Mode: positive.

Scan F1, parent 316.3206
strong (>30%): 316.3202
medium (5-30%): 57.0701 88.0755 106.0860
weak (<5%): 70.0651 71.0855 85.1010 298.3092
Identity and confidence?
Ion formula C19H42NO2+; adduct and structure open. Estimated probability 1.00. tR 593 s.
Annotated peaks: 316.3202 C19H42NO2+ precursor | 298.3092 C19H40NO+ | 85.1010 C6H13+ | 71.0855 C5H11+ | 57.0701 C4H9+

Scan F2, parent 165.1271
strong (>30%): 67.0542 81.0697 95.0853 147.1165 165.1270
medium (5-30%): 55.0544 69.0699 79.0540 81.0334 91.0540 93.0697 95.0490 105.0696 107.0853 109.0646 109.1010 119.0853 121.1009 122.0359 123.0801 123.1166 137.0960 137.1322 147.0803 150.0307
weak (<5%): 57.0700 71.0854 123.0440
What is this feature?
Ion formula C11H17O+; adduct and structure open. Estimated probability 1.00. tR 592 s.
Annotated peaks: 165.1270 C11H17O+ precursor | 147.1165 C11H15+ | 137.1322 C10H17+ | 137.0960 C9H13O+ | 123.1166 C9H15+ | 123.0801 C8H11O+ | 121.1009 C9H13+ | 119.0853 C9H11+ | 109.1010 C8H13+ | 109.0646 C7H9O+ | 107.0853 C8H11+ | 105.0696 C8H9+ | 95.0853 C7H11+ | 95.0490 C6H7O+ | 93.0697 C7H9+ | 91.0540 C7H7+ | 81.0697 C6H9+ | 81.0334 C5H5O+ | 79.0540 C6H7+ | 71.0854 C5H11+ | 69.0699 C5H9+ | 67.0542 C5H7+ | 57.0700 C4H9+ | 55.0544 C4H7+

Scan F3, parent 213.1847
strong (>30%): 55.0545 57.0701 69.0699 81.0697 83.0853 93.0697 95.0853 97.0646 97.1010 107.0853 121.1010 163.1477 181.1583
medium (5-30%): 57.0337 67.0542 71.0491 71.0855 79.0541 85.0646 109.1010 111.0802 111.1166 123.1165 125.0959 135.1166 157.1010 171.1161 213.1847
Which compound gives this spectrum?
Ion formula C13H25O2+; adduct and structure open. Estimated probability 1.00. tR 596 s.
Annotated peaks: 213.1847 C13H25O2+ precursor | 181.1583 C12H21O+ | 163.1477 C12H19+ | 135.1166 C10H15+ | 125.0959 C8H13O+ | 123.1165 C9H15+ | 111.1166 C8H15+ | 111.0802 C7H11O+ | 109.1010 C8H13+ | 107.0853 C8H11+ | 97.1010 C7H13+ | 97.0646 C6H9O+ | 95.0853 C7H11+ | 93.0697 C7H9+ | 85.0646 C5H9O+ | 83.0853 C6H11+ | 81.0697 C6H9+ | 79.0541 C6H7+ | 71.0855 C5H11+ | 71.0491 C4H7O+ | 69.0699 C5H9+ | 67.0542 C5H7+ | 57.0701 C4H9+ | 57.0337 C3H5O+ | 55.0545 C4H7+
Ranked candidates for C13H26O3 [M+H-H2O]+: methyl 5-hydroxydodecanoate, CCCCCCCC(O)CCCC(=O)OC 7% | methyl 10-hydroxydodecanoate, CCC(O)CCCCCCCCC(=O)OC 5% | methyl 4-hydroxydodecanoate, CCCCCCCCC(O)CCC(=O)OC 3% | not listed 85%

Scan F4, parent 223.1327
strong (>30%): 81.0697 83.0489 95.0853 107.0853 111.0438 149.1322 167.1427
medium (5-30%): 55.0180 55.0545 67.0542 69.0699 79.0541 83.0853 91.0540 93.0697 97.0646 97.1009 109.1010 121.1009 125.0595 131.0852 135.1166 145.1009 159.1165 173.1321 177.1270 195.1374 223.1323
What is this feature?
Ion formula C13H19O3+; adduct and structure open. Possibly formed in the source. Estimated probability 1.00. tR 592 s.
Annotated peaks: 223.1323 C13H19O3+ precursor | 195.1374 C12H19O2+ | 177.1270 C12H17O+ | 167.1427 C11H19O+ | 159.1165 C12H15+ | 149.1322 C11H17+ | 145.1009 C11H13+ | 135.1166 C10H15+ | 131.0852 C10H11+ | 125.0595 C7H9O2+ | 121.1009 C9H13+ | 111.0438 C6H7O2+ | 109.1010 C8H13+ | 107.0853 C8H11+ | 97.1009 C7H13+ | 97.0646 C6H9O+ | 95.0853 C7H11+ | 93.0697 C7H9+ | 91.0540 C7H7+ | 83.0853 C6H11+ | 83.0489 C5H7O+ | 81.0697 C6H9+ | 79.0541 C6H7+ | 69.0699 C5H9+ | 67.0542 C5H7+ | 55.0545 C4H7+ | 55.0180 C3H3O+

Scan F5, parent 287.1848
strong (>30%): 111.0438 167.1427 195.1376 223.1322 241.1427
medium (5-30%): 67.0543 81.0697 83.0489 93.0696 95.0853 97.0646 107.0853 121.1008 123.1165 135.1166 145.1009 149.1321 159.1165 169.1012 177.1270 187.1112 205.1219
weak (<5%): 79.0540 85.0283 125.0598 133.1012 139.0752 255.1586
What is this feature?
Likely formula C15H26O5 ([M+H]+, ion C15H27O5+). Estimated probability 0.99. tR 592 s.
Annotated peaks: 255.1586 C14H23O4+ | 241.1427 C13H21O4+ | 223.1322 C13H19O3+ | 205.1219 C13H17O2+ | 195.1376 C12H19O2+ | 187.1112 C13H15O+ | 177.1270 C12H17O+ | 169.1012 C13H13+ | 167.1427 C11H19O+ | 159.1165 C12H15+ | 149.1321 C11H17+ | 145.1009 C11H13+ | 135.1166 C10H15+ | 125.0598 C7H9O2+ | 123.1165 C9H15+ | 121.1008 C9H13+ | 111.0438 C6H7O2+ | 107.0853 C8H11+ | 97.0646 C6H9O+ | 95.0853 C7H11+ | 93.0696 C7H9+ | 83.0489 C5H7O+ | 81.0697 C6H9+ | 79.0540 C6H7+ | 67.0543 C5H7+

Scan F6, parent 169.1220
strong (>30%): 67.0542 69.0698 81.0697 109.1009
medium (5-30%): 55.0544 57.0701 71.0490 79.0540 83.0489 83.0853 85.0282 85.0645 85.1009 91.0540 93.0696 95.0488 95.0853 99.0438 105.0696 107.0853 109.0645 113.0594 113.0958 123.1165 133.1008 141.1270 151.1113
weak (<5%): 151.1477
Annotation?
Ion formula C10H17O2+; adduct and structure open. Estimated probability 1.00. tR 593 s.
Annotated peaks: 151.1113 C10H15O+ | 141.1270 C9H17O+ | 133.1008 C10H13+ | 123.1165 C9H15+ | 113.0958 C7H13O+ | 113.0594 C6H9O2+ | 109.1009 C8H13+ | 109.0645 C7H9O+ | 107.0853 C8H11+ | 105.0696 C8H9+ | 99.0438 C5H7O2+ | 95.0853 C7H11+ | 95.0488 C6H7O+ | 93.0696 C7H9+ | 91.0540 C7H7+ | 85.1009 C6H13+ | 85.0645 C5H9O+ | 85.0282 C4H5O2+ | 83.0853 C6H11+ | 83.0489 C5H7O+ | 81.0697 C6H9+ | 79.0540 C6H7+ | 71.0490 C4H7O+ | 69.0698 C5H9+ | 67.0542 C5H7+ | 57.0701 C4H9+ | 55.0544 C4H7+

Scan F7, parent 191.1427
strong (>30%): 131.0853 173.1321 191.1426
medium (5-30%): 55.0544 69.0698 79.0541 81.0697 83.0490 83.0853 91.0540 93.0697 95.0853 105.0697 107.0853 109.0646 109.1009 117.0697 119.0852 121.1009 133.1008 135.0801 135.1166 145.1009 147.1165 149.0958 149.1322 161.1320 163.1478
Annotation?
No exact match. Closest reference: b-Caryophyllene oxide, C=C1CCC2OC2(C)CCC2C1CC2(C)C ([M+H]+ 221.1900), shifted by -30.0470 (-C2H6). Formula C13H18O, [M+H]+. The scaffold is a hypothesis. tR 594 s.
Annotated peaks: 191.1426 C13H19O+ precursor | 173.1321 C13H17+ | 163.1478 C12H19+ | 161.1320 C12H17+ | 149.1322 C11H17+ | 149.0958 C10H13O+ | 147.1165 C11H15+ | 145.1009 C11H13+ | 135.1166 C10H15+ | 135.0801 C9H11O+ | 133.1008 C10H13+ | 131.0853 C10H11+ | 121.1009 C9H13+ | 119.0852 C9H11+ | 117.0697 C9H9+ | 109.1009 C8H13+ | 109.0646 C7H9O+ | 107.0853 C8H11+ | 105.0697 C8H9+ | 95.0853 C7H11+ | 93.0697 C7H9+ | 91.0540 C7H7+ | 83.0853 C6H11+ | 83.0490 C5H7O+ | 81.0697 C6H9+ | 79.0541 C6H7+ | 69.0698 C5H9+

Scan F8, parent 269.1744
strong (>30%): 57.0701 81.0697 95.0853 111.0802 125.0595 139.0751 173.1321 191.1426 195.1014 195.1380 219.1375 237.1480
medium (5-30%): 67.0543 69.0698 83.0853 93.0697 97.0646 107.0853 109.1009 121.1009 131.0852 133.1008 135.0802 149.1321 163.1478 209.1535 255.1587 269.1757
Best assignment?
Ion formula C15H25O4+; adduct and structure open. Estimated probability 1.00. tR 593 s.
Annotated peaks: 269.1757 C15H25O4+ precursor | 255.1587 C14H23O4+ | 237.1480 C14H21O3+ | 219.1375 C14H19O2+ | 209.1535 C13H21O2+ | 195.1380 C12H19O2+ | 195.1014 C11H15O3+ | 191.1426 C13H19O+ | 173.1321 C13H17+ | 163.1478 C12H19+ | 149.1321 C11H17+ | 139.0751 C8H11O2+ | 135.0802 C9H11O+ | 133.1008 C10H13+ | 131.0852 C10H11+ | 125.0595 C7H9O2+ | 121.1009 C9H13+ | 111.0802 C7H11O+ | 109.1009 C8H13+ | 107.0853 C8H11+ | 97.0646 C6H9O+ | 95.0853 C7H11+ | 93.0697 C7H9+ | 83.0853 C6H11+ | 81.0697 C6H9+ | 69.0698 C5H9+ | 67.0543 C5H7+ | 57.0701 C4H9+

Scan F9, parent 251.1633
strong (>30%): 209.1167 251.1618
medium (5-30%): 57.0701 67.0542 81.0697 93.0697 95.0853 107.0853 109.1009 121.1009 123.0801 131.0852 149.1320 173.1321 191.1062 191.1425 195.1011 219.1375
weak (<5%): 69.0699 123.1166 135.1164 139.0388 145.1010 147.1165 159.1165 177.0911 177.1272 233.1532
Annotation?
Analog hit: 2-Methyl-6-methylidene-9-propan-2-yl-11-oxatricyclo[6.2.1.01,5]undecan-8-ol | C=C1CC2(O)OC3(CC2C(C)C)C(C)CCC13 | [M+H-H2O]+ | delta +31.9898 | +O2. Ion formula C15H23O3+. The formula is firmer than the structure. tR 595 s.
Annotated peaks: 251.1618 C15H23O3+ precursor | 233.1532 C15H21O2+ | 209.1167 C12H17O3+ | 195.1011 C11H15O3+ | 191.1425 C13H19O+ | 191.1062 C12H15O2+ | 177.1272 C12H17O+ | 177.0911 C11H13O2+ | 173.1321 C13H17+ | 159.1165 C12H15+ | 149.1320 C11H17+ | 147.1165 C11H15+ | 145.1010 C11H13+ | 135.1164 C10H15+ | 131.0852 C10H11+ | 123.1166 C9H15+ | 123.0801 C8H11O+ | 121.1009 C9H13+ | 109.1009 C8H13+ | 107.0853 C8H11+ | 95.0853 C7H11+ | 93.0697 C7H9+ | 81.0697 C6H9+ | 69.0699 C5H9+ | 67.0542 C5H7+ | 57.0701 C4H9+

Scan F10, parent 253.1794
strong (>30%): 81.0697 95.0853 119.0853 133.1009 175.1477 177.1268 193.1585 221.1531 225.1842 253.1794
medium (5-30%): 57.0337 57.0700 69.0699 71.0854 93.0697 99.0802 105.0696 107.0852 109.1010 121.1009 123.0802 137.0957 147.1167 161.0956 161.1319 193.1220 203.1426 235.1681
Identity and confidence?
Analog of Methyl jasmonate (CCC=CCC1C(=O)CCC1CC(=O)OC); mass difference +28.0313, +C2H4. Ion C15H25O3+, neutral C15H24O3. The link is tentative. tR 595 s.
Annotated peaks: 253.1794 C15H25O3+ precursor | 235.1681 C15H23O2+ | 221.1531 C14H21O2+ | 203.1426 C14H19O+ | 193.1585 C13H21O+ | 193.1220 C12H17O2+ | 177.1268 C12H17O+ | 175.1477 C13H19+ | 161.1319 C12H17+ | 147.1167 C11H15+ | 137.0957 C9H13O+ | 133.1009 C10H13+ | 123.0802 C8H11O+ | 121.1009 C9H13+ | 119.0853 C9H11+ | 109.1010 C8H13+ | 107.0852 C8H11+ | 105.0696 C8H9+ | 95.0853 C7H11+ | 93.0697 C7H9+ | 81.0697 C6H9+ | 69.0699 C5H9+ | 57.0700 C4H9+ | 57.0337 C3H5O+

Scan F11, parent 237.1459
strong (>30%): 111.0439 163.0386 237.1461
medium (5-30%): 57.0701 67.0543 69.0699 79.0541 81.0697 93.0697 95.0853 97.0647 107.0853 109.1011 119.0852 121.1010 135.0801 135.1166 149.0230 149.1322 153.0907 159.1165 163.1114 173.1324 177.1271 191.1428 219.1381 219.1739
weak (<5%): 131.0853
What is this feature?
Ion formula C12H22NaO3+; adduct and structure open. Estimated probability 0.91. tR 597 s.
Annotated peaks: 237.1461 C12H22NaO3+ precursor | 177.1271 C12H17O+ | 163.1114 C11H15O+ | 159.1165 C12H15+ | 153.0907 C9H13O2+ | 149.1322 C11H17+ | 135.1166 C10H15+ | 135.0801 C9H11O+ | 131.0853 C10H11+ | 121.1010 C9H13+ | 119.0852 C9H11+ | 111.0439 C6H7O2+ | 109.1011 C8H13+ | 107.0853 C8H11+ | 97.0647 C6H9O+ | 95.0853 C7H11+ | 93.0697 C7H9+ | 81.0697 C6H9+ | 79.0541 C6H7+ | 69.0699 C5H9+ | 67.0543 C5H7+ | 57.0701 C4H9+

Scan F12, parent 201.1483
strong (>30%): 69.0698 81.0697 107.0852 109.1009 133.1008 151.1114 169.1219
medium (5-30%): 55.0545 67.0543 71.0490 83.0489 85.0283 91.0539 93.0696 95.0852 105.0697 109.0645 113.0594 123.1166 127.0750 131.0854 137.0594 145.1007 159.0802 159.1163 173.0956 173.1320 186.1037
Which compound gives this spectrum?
Likely formula C11H20O3 ([M+H]+, ion C11H21O3+). Estimated probability 0.94. tR 595 s.
Annotated peaks: 169.1219 C10H17O2+ | 151.1114 C10H15O+ | 133.1008 C10H13+ | 131.0854 C10H11+ | 127.0750 C7H11O2+ | 123.1166 C9H15+ | 113.0594 C6H9O2+ | 109.1009 C8H13+ | 109.0645 C7H9O+ | 107.0852 C8H11+ | 105.0697 C8H9+ | 95.0852 C7H11+ | 93.0696 C7H9+ | 91.0539 C7H7+ | 85.0283 C4H5O2+ | 83.0489 C5H7O+ | 81.0697 C6H9+ | 71.0490 C4H7O+ | 69.0698 C5H9+ | 67.0543 C5H7+ | 55.0545 C4H7+

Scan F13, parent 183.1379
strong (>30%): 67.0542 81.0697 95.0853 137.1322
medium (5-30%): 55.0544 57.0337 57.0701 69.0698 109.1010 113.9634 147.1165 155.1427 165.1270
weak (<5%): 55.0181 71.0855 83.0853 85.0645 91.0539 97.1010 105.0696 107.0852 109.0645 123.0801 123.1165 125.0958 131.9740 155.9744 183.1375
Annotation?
Likely formula C11H18O2 ([M+H]+, ion C11H19O2+). Estimated probability 0.84. tR 597 s.
Annotated peaks: 183.1375 C11H19O2+ precursor | 165.1270 C11H17O+ | 155.1427 C10H19O+ | 147.1165 C11H15+ | 137.1322 C10H17+ | 109.1010 C8H13+ | 95.0853 C7H11+ | 85.0645 C5H9O+ | 81.0697 C6H9+ | 69.0698 C5H9+ | 67.0542 C5H7+ | 57.0701 C4H9+ | 57.0337 C3H5O+ | 55.0544 C4H7+

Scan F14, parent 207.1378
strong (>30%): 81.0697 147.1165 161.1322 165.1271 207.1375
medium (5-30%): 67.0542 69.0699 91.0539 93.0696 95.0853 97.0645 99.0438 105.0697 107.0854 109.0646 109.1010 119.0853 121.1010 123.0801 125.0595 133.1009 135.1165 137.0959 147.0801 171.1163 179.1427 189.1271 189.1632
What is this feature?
Ion formula C13H19O2+; adduct and structure open. Estimated probability 1.00. tR 597 s.
Annotated peaks: 207.1375 C13H19O2+ precursor | 189.1271 C13H17O+ | 179.1427 C12H19O+ | 171.1163 C13H15+ | 165.1271 C11H17O+ | 161.1322 C12H17+ | 147.1165 C11H15+ | 147.0801 C10H11O+ | 137.0959 C9H13O+ | 135.1165 C10H15+ | 133.1009 C10H13+ | 125.0595 C7H9O2+ | 123.0801 C8H11O+ | 121.1010 C9H13+ | 119.0853 C9H11+ | 109.1010 C8H13+ | 109.0646 C7H9O+ | 107.0854 C8H11+ | 105.0697 C8H9+ | 99.0438 C5H7O2+ | 97.0645 C6H9O+ | 95.0853 C7H11+ | 93.0696 C7H9+ | 91.0539 C7H7+ | 81.0697 C6H9+ | 69.0699 C5H9+ | 67.0542 C5H7+

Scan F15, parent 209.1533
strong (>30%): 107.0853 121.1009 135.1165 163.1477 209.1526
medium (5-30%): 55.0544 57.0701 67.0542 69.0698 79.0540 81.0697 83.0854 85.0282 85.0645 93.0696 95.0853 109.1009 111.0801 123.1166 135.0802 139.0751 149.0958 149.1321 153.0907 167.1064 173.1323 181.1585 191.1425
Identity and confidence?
Ion formula C13H21O2+; adduct and structure open. Estimated probability 1.00. tR 594 s.
Annotated peaks: 209.1526 C13H21O2+ precursor | 191.1425 C13H19O+ | 181.1585 C12H21O+ | 173.1323 C13H17+ | 167.1064 C10H15O2+ | 163.1477 C12H19+ | 153.0907 C9H13O2+ | 149.1321 C11H17+ | 149.0958 C10H13O+ | 139.0751 C8H11O2+ | 135.1165 C10H15+ | 135.0802 C9H11O+ | 123.1166 C9H15+ | 121.1009 C9H13+ | 111.0801 C7H11O+ | 109.1009 C8H13+ | 107.0853 C8H11+ | 95.0853 C7H11+ | 93.0696 C7H9+ | 85.0645 C5H9O+ | 85.0282 C4H5O2+ | 83.0854 C6H11+ | 81.0697 C6H9+ | 79.0540 C6H7+ | 69.0698 C5H9+ | 67.0542 C5H7+ | 57.0701 C4H9+ | 55.0544 C4H7+

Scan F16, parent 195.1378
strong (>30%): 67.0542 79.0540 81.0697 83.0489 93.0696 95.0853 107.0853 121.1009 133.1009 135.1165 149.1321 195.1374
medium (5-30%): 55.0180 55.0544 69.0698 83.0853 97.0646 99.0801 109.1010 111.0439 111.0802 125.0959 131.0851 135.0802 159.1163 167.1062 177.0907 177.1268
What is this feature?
Ion formula C12H19O2+; adduct and structure open. Possibly formed in the source. Estimated probability 1.00. tR 593 s.
Annotated peaks: 195.1374 C12H19O2+ precursor | 177.1268 C12H17O+ | 167.1062 C10H15O2+ | 159.1163 C12H15+ | 149.1321 C11H17+ | 135.1165 C10H15+ | 135.0802 C9H11O+ | 133.1009 C10H13+ | 131.0851 C10H11+ | 125.0959 C8H13O+ | 121.1009 C9H13+ | 111.0802 C7H11O+ | 111.0439 C6H7O2+ | 109.1010 C8H13+ | 107.0853 C8H11+ | 99.0801 C6H11O+ | 97.0646 C6H9O+ | 95.0853 C7H11+ | 93.0696 C7H9+ | 83.0853 C6H11+ | 83.0489 C5H7O+ | 81.0697 C6H9+ | 79.0540 C6H7+ | 69.0698 C5H9+ | 67.0542 C5H7+ | 55.0544 C4H7+ | 55.0180 C3H3O+

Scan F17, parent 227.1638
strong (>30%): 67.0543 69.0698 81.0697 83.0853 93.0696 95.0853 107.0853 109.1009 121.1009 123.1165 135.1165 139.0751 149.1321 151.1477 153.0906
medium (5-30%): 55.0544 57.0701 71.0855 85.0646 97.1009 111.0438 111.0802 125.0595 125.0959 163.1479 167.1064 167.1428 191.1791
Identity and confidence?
Ion formula C13H23O3+; adduct and structure open. Estimated probability 1.00. tR 593 s.
Annotated peaks: 167.1428 C11H19O+ | 167.1064 C10H15O2+ | 163.1479 C12H19+ | 153.0906 C9H13O2+ | 151.1477 C11H19+ | 149.1321 C11H17+ | 139.0751 C8H11O2+ | 135.1165 C10H15+ | 125.0959 C8H13O+ | 125.0595 C7H9O2+ | 123.1165 C9H15+ | 121.1009 C9H13+ | 111.0802 C7H11O+ | 111.0438 C6H7O2+ | 109.1009 C8H13+ | 107.0853 C8H11+ | 97.1009 C7H13+ | 95.0853 C7H11+ | 93.0696 C7H9+ | 85.0646 C5H9O+ | 83.0853 C6H11+ | 81.0697 C6H9+ | 71.0855 C5H11+ | 69.0698 C5H9+ | 67.0543 C5H7+ | 57.0701 C4H9+ | 55.0544 C4H7+

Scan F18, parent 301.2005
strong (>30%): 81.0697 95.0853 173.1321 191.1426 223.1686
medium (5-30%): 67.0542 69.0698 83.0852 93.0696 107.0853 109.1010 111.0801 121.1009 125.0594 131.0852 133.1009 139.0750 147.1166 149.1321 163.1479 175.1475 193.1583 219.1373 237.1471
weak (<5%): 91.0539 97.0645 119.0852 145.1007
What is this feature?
Likely formula C16H28O5 ([M+H]+, ion C16H29O5+). Estimated probability 0.96. tR 593 s.
Annotated peaks: 237.1471 C14H21O3+ | 223.1686 C14H23O2+ | 219.1373 C14H19O2+ | 193.1583 C13H21O+ | 191.1426 C13H19O+ | 175.1475 C13H19+ | 173.1321 C13H17+ | 163.1479 C12H19+ | 149.1321 C11H17+ | 147.1166 C11H15+ | 145.1007 C11H13+ | 139.0750 C8H11O2+ | 133.1009 C10H13+ | 131.0852 C10H11+ | 125.0594 C7H9O2+ | 121.1009 C9H13+ | 119.0852 C9H11+ | 111.0801 C7H11O+ | 109.1010 C8H13+ | 107.0853 C8H11+ | 97.0645 C6H9O+ | 95.0853 C7H11+ | 93.0696 C7H9+ | 91.0539 C7H7+ | 83.0852 C6H11+ | 81.0697 C6H9+ | 69.0698 C5H9+ | 67.0542 C5H7+

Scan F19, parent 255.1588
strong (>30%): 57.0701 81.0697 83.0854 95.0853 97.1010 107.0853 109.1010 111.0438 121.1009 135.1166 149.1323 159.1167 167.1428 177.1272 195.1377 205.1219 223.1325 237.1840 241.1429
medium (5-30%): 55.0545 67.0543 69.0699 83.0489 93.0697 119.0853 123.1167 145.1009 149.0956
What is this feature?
Ion formula C14H23O4+; adduct and structure open. Estimated probability 0.99. tR 597 s.
Annotated peaks: 241.1429 C13H21O4+ | 223.1325 C13H19O3+ | 205.1219 C13H17O2+ | 195.1377 C12H19O2+ | 177.1272 C12H17O+ | 167.1428 C11H19O+ | 159.1167 C12H15+ | 149.1323 C11H17+ | 149.0956 C10H13O+ | 145.1009 C11H13+ | 135.1166 C10H15+ | 123.1167 C9H15+ | 121.1009 C9H13+ | 119.0853 C9H11+ | 111.0438 C6H7O2+ | 109.1010 C8H13+ | 107.0853 C8H11+ | 97.1010 C7H13+ | 95.0853 C7H11+ | 93.0697 C7H9+ | 83.0854 C6H11+ | 83.0489 C5H7O+ | 81.0697 C6H9+ | 69.0699 C5H9+ | 67.0543 C5H7+ | 57.0701 C4H9+ | 55.0545 C4H7+

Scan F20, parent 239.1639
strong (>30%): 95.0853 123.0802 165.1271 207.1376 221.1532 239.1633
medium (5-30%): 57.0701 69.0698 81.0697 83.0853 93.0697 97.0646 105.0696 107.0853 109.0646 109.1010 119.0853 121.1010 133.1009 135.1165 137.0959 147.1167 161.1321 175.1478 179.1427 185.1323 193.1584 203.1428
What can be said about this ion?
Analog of Methyl jasmonate (CCC=CCC1C(=O)CCC1CC(=O)OC); mass difference +14.0157, +CH2. Formula C14H22O3, [M+H]+. The formula is firmer than the structure. tR 597 s.
Annotated peaks: 239.1633 C14H23O3+ precursor | 221.1532 C14H21O2+ | 207.1376 C13H19O2+ | 203.1428 C14H19O+ | 179.1427 C12H19O+ | 175.1478 C13H19+ | 165.1271 C11H17O+ | 161.1321 C12H17+ | 147.1167 C11H15+ | 137.0959 C9H13O+ | 135.1165 C10H15+ | 133.1009 C10H13+ | 123.0802 C8H11O+ | 121.1010 C9H13+ | 119.0853 C9H11+ | 109.1010 C8H13+ | 109.0646 C7H9O+ | 107.0853 C8H11+ | 105.0696 C8H9+ | 97.0646 C6H9O+ | 95.0853 C7H11+ | 93.0697 C7H9+ | 83.0853 C6H11+ | 81.0697 C6H9+ | 69.0698 C5H9+ | 57.0701 C4H9+

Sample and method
Source given for the study: environmental samples
Extract: PPL solid-phase extraction
Method: laboratory 16
Material: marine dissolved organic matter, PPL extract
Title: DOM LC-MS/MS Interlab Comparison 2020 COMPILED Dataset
